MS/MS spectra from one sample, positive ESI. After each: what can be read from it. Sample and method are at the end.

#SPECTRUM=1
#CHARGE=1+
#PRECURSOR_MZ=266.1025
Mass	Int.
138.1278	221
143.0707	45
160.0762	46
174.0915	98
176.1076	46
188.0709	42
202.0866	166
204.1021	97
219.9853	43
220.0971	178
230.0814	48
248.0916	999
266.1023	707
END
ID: C13H16NO5+; most likely C13H15NO5 as [M+H]+. No structure assigned. tR 102 s.
Peak formulas, by exact mass: 266.1023 = precursor; 248.0916 = C13H14NO4+; 230.0814 = C13H12NO3+; 220.0971 = C12H14NO3+; 204.1021 = C12H14NO2+; 202.0866 = C12H12NO2+; 188.0709 = C11H10NO2+; 176.1076 = C11H14NO+; 174.0915 = C11H12NO+; 160.0762 = C10H10NO+; 143.0707 = C7H11O3+

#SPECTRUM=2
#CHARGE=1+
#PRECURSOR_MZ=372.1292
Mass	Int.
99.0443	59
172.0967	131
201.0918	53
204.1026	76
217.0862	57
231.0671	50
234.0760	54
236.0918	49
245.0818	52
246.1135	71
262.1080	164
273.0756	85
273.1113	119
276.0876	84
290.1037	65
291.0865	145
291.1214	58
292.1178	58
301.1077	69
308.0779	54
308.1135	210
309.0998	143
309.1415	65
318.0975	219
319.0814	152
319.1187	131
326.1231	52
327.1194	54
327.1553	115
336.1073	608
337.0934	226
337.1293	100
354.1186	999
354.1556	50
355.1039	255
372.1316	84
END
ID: Composition C16H22NO9+; not identified further. tR 133 s.
Peak formulas, by exact mass: 372.1316 = precursor; 354.1186 = C16H20NO8+; 336.1073 = C16H18NO7+; 326.1231 = C15H20NO7+; 319.0814 = C16H15O7+; 318.0975 = C16H16NO6+; 308.1135 = C15H18NO6+; 292.1178 = C15H18NO5+; 291.0865 = C15H15O6+; 276.0876 = C14H14NO5+; 273.0756 = C15H13O5+; 262.1080 = C14H16NO4+; 246.1135 = C14H16NO3+; 245.0818 = C14H13O4+; 236.0918 = C12H14NO4+; 234.0760 = C12H12NO4+; 217.0862 = C13H13O3+; 204.1026 = C12H14NO2+; 201.0918 = C13H13O2+; 172.0967 = C8H14NO3+; 99.0443 = C5H7O2+

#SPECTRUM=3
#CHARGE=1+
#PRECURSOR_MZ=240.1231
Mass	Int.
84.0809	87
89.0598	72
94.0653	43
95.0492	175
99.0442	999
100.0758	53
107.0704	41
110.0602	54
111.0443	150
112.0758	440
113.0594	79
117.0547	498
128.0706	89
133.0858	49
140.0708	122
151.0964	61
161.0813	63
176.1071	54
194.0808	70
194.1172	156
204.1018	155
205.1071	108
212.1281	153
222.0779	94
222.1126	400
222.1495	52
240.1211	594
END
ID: Unknown. tR 136 s.

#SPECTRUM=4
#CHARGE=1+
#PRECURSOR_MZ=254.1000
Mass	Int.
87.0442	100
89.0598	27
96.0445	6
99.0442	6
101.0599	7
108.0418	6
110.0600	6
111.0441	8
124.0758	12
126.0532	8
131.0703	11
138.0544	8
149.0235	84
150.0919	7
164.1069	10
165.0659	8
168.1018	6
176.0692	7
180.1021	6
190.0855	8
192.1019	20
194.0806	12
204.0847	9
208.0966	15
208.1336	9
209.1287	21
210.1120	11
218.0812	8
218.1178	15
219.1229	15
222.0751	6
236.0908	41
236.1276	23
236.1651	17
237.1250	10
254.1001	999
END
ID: C10H17NNaO5+; most likely C10H17NO5 as [M+Na]+. No structure assigned. Class: Carboxylic acids and derivatives. Another ion of the same compound would help confirm this. tR 154 s.
Peak formulas, by exact mass: 254.1001 = precursor; 204.0847 = C6H15NNaO5+; 194.0806 = C10H12NO3+; 180.1021 = C10H14NO2+; 176.0692 = C8H11NNaO2+; 168.1018 = C9H14NO2+; 150.0919 = C9H12NO+; 149.0235 = C8H5O3+; 138.0544 = C7H8NO2+; 131.0703 = C6H11O3+; 126.0532 = C4H9NNaO2+; 124.0758 = C7H10NO+; 111.0441 = C6H7O2+; 110.0600 = C6H8NO+; 108.0418 = C4H7NNaO+; 101.0599 = C5H9O2+; 99.0442 = C5H7O2+; 96.0445 = C5H6NO+; 89.0598 = C4H9O2+; 87.0442 = C4H7O2+

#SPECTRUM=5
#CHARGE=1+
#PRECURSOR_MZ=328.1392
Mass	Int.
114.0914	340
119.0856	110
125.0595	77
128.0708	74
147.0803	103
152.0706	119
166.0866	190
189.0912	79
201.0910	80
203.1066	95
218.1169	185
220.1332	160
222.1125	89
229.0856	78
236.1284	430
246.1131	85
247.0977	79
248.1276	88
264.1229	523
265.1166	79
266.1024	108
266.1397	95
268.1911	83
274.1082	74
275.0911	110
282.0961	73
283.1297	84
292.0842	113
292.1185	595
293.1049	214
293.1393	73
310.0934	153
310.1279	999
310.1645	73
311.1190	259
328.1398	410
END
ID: C15H22NO7+; most likely C15H21NO7 as [M+H]+. No structure assigned. tR 168 s.
Peak formulas, by exact mass: 328.1398 = precursor; 310.1279 = C15H20NO6+; 292.1185 = C15H18NO5+; 275.0911 = C15H15O5+; 274.1082 = C15H16NO4+; 266.1397 = C14H20NO4+; 266.1024 = C13H16NO5+; 264.1229 = C14H18NO4+; 248.1276 = C14H18NO3+; 247.0977 = C14H15O4+; 246.1131 = C14H16NO3+; 236.1284 = C13H18NO3+; 229.0856 = C14H13O3+; 222.1125 = C12H16NO3+; 220.1332 = C13H18NO2+; 218.1169 = C13H16NO2+; 203.1066 = C13H15O2+; 201.0910 = C13H13O2+; 189.0912 = C12H13O2+; 166.0866 = C9H12NO2+; 152.0706 = C8H10NO2+; 147.0803 = C10H11O+; 128.0708 = C6H10NO2+; 125.0595 = C7H9O2+; 119.0856 = C9H11+; 114.0914 = C6H12NO+
Possible structures for C15H21NO7 [M+H]+ (probability): Sesbanimide A, C=C1COC(O)(C2OCOC(C3CC(=O)NC(=O)C3)C2O)C1C (19%); CC(=CCC(=O)C(C)C(=O)O)C1CNC(C(=O)O)C1CC(=O)O (6%); not listed (75%)

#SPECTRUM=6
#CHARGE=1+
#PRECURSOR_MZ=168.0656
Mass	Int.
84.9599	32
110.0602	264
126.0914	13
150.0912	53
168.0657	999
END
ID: Composition C8H10NO3+; not identified further. tR 173 s.
Peak formulas, by exact mass: 168.0657 = precursor; 110.0602 = C6H8NO+

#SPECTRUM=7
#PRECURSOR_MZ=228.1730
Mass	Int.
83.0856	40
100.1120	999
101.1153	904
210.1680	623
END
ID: Unassigned. tR 178 s.

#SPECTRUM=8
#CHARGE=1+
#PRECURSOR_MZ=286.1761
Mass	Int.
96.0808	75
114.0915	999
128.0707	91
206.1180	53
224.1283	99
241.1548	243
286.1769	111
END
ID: Best formula C13H23N3O4 as [M+H]+; not identified further. tR 182 s.
Peak formulas, by exact mass: 286.1769 = precursor; 241.1548 = C12H21N2O3+; 224.1283 = C12H18NO3+; 206.1180 = C12H16NO2+; 128.0707 = C6H10NO2+; 114.0915 = C6H12NO+; 96.0808 = C6H10N+

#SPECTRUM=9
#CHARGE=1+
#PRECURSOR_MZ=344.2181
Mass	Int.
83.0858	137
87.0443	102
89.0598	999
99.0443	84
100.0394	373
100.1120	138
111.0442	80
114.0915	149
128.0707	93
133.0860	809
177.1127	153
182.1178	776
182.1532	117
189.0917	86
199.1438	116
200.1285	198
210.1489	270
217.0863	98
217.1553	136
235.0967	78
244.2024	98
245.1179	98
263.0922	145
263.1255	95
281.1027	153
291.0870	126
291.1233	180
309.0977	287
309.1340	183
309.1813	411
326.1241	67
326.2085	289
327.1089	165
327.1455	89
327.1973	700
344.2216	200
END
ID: Composition C16H30N3O5+; not identified further. tR 208 s.
Peak formulas, by exact mass: 344.2216 = precursor; 326.2085 = C16H28N3O4+; 309.1813 = C16H25N2O4+; 244.2024 = C12H26N3O2+; 217.1553 = C10H21N2O3+; 210.1489 = C12H20NO2+; 200.1285 = C10H18NO3+; 199.1438 = C10H19N2O2+; 189.0917 = C12H13O2+; 182.1532 = C11H20NO+; 182.1178 = C10H16NO2+; 177.1127 = C8H17O4+; 133.0860 = C6H13O3+; 128.0707 = C6H10NO2+; 114.0915 = C6H12NO+; 111.0442 = C6H7O2+; 100.1120 = C6H14N+; 100.0394 = C4H6NO2+; 99.0443 = C5H7O2+; 89.0598 = C4H9O2+; 87.0443 = C4H7O2+; 83.0858 = C6H11+

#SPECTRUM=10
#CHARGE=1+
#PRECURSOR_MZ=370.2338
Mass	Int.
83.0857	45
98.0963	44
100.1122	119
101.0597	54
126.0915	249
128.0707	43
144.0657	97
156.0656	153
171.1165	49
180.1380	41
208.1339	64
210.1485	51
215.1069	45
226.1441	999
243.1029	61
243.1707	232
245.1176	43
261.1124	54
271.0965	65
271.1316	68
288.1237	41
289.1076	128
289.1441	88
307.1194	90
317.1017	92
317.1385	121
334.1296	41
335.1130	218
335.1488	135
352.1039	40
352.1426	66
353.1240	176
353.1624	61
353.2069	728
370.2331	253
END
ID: Composition C18H32N3O5+; not identified further. tR 224 s.
Peak formulas, by exact mass: 370.2331 = precursor; 353.2069 = C18H29N2O5+; 245.1176 = C15H17O3+; 243.1707 = C12H23N2O3+; 226.1441 = C12H20NO3+; 210.1485 = C12H20NO2+; 208.1339 = C12H18NO2+; 180.1380 = C11H18NO+; 171.1165 = C13H15+; 156.0656 = C7H10NO3+; 144.0657 = C6H10NO3+; 128.0707 = C6H10NO2+; 126.0915 = C7H12NO+; 101.0597 = C5H9O2+; 100.1122 = C6H14N+; 98.0963 = C6H12N+; 83.0857 = C6H11+

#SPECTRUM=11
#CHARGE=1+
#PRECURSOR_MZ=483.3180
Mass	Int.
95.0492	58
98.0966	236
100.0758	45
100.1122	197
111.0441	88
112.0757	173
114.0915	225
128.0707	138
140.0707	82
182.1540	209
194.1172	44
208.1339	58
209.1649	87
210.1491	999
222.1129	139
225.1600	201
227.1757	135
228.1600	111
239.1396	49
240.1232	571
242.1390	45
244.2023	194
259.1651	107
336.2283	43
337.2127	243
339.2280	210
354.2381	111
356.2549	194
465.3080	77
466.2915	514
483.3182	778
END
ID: C24H43N4O6+; most likely C24H42N4O6 as [M+H]+. No structure assigned. tR 252 s.
Peak formulas, by exact mass: 483.3182 = precursor; 466.2915 = C24H40N3O6+; 465.3080 = C24H41N4O5+; 356.2549 = C18H34N3O4+; 354.2381 = C18H32N3O4+; 339.2280 = C18H31N2O4+; 337.2127 = C18H29N2O4+; 336.2283 = C18H30N3O3+; 259.1651 = C12H23N2O4+; 244.2023 = C12H26N3O2+; 242.1390 = C12H20NO4+; 240.1232 = C12H18NO4+; 239.1396 = C12H19N2O3+; 228.1600 = C12H22NO3+; 227.1757 = C12H23N2O2+; 225.1600 = C12H21N2O2+; 222.1129 = C12H16NO3+; 210.1491 = C12H20NO2+; 209.1649 = C12H21N2O+; 208.1339 = C12H18NO2+; 194.1172 = C11H16NO2+; 182.1540 = C11H20NO+; 140.0707 = C7H10NO2+; 128.0707 = C6H10NO2+; 114.0915 = C6H12NO+; 112.0757 = C6H10NO+; 111.0441 = C6H7O2+; 100.1122 = C6H14N+; 100.0758 = C5H10NO+; 98.0966 = C6H12N+; 95.0492 = C6H7O+

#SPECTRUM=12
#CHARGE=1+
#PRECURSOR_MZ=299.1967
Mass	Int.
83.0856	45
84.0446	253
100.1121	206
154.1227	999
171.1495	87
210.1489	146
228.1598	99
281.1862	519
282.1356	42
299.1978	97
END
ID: C15H27N2O4+; most likely C15H26N2O4 as [M+H]+. No structure assigned. tR 267 s.
Peak formulas, by exact mass: 299.1978 = precursor; 281.1862 = C15H25N2O3+; 228.1598 = C12H22NO3+; 210.1489 = C12H20NO2+; 171.1495 = C9H19N2O+; 154.1227 = C9H16NO+; 100.1121 = C6H14N+; 84.0446 = C4H6NO+; 83.0856 = C6H11+
Possible structures for C15H26N2O4 [M+H]+ (probability): C=CC(=O)NCCCCCCNC(=O)CCCCC(=O)O (in silico) (10%); not listed (90%)

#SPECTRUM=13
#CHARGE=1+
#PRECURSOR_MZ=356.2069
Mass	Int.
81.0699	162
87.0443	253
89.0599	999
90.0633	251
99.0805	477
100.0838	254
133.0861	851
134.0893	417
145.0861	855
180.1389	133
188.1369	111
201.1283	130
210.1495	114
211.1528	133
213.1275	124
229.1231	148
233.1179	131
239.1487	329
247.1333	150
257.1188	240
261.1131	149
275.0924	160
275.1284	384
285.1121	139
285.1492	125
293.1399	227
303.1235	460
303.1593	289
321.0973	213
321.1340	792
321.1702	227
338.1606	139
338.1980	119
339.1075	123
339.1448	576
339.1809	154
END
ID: Composition C18H30NO6+; not identified further. tR 271 s.
Peak formulas, by exact mass: 339.1809 = C18H27O6+; 321.1702 = C18H25O5+; 303.1593 = C18H23O4+; 285.1492 = C18H21O3+; 275.1284 = C16H19O4+; 261.1131 = C15H17O4+; 247.1333 = C15H19O3+; 239.1487 = C10H23O6+; 229.1231 = C15H17O2+; 213.1275 = C15H17O+; 210.1495 = C12H20NO2+; 180.1389 = C11H18NO+; 145.0861 = C7H13O3+; 133.0861 = C6H13O3+; 99.0805 = C6H11O+; 89.0599 = C4H9O2+; 87.0443 = C4H7O2+; 81.0699 = C6H9+

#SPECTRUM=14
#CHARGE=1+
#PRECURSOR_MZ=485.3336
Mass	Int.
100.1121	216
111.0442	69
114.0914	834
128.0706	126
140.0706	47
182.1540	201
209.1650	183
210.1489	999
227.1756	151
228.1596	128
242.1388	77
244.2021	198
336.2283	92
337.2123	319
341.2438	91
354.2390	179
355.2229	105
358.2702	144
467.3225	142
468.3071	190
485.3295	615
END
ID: Unassigned. tR 272 s.

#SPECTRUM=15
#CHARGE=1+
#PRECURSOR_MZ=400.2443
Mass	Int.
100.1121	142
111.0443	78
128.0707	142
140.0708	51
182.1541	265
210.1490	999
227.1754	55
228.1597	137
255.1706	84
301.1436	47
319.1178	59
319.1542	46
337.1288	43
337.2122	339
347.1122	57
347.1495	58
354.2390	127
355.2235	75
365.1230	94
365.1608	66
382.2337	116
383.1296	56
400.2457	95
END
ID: Composition C19H34N3O6+; not identified further. tR 277 s.
Peak formulas, by exact mass: 400.2457 = precursor; 382.2337 = C19H32N3O5+; 355.2235 = C18H31N2O5+; 354.2390 = C18H32N3O4+; 337.2122 = C18H29N2O4+; 255.1706 = C13H23N2O3+; 228.1597 = C12H22NO3+; 227.1754 = C12H23N2O2+; 210.1490 = C12H20NO2+; 182.1541 = C11H20NO+; 140.0708 = C7H10NO2+; 128.0707 = C6H10NO2+; 111.0443 = C6H7O2+; 100.1121 = C6H14N+

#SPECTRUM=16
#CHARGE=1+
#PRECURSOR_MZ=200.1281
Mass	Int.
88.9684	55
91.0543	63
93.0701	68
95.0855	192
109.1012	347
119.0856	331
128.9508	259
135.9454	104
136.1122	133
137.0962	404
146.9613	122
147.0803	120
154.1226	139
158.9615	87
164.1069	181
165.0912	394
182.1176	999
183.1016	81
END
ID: C10H18NO3+; most likely C10H17NO3 as [M+H]+. No structure assigned. tR 306 s.
Peak formulas, by exact mass: 183.1016 = C10H15O3+; 182.1176 = C10H16NO2+; 165.0912 = C10H13O2+; 164.1069 = C10H14NO+; 154.1226 = C9H16NO+; 147.0803 = C10H11O+; 137.0962 = C9H13O+; 136.1122 = C9H14N+; 119.0856 = C9H11+; 109.1012 = C8H13+; 95.0855 = C7H11+; 93.0701 = C7H9+; 91.0543 = C7H7+

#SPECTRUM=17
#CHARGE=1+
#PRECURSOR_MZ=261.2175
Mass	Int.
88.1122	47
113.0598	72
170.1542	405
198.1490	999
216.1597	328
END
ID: Composition C13H29N2O3+; not identified further. tR 349 s.
Peak formulas, by exact mass: 216.1597 = C11H22NO3+; 198.1490 = C11H20NO2+; 170.1542 = C10H20NO+; 113.0598 = C6H9O2+; 88.1122 = C5H14N+

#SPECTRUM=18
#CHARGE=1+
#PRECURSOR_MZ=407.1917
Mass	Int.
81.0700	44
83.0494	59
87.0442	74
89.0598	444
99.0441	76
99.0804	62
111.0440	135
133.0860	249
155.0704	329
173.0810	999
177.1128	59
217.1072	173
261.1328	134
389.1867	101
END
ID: Composition C18H31O10+; not identified further. Class: Carboxylic acids and derivatives. tR 358 s.
Peak formulas, by exact mass: 261.1328 = C12H21O6+; 217.1072 = C10H17O5+; 177.1128 = C8H17O4+; 173.0810 = C8H13O4+; 155.0704 = C8H11O3+; 133.0860 = C6H13O3+; 111.0440 = C6H7O2+; 99.0804 = C6H11O+; 99.0441 = C5H7O2+; 89.0598 = C4H9O2+; 87.0442 = C4H7O2+; 83.0494 = C5H7O+; 81.0700 = C6H9+

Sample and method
Source given for the study: environmental samples
MS platform: Q Exactive
This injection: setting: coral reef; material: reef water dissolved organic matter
Title: Moorea2021 Diel PearlJam Recharge
Tags: Coral reefs, DOM
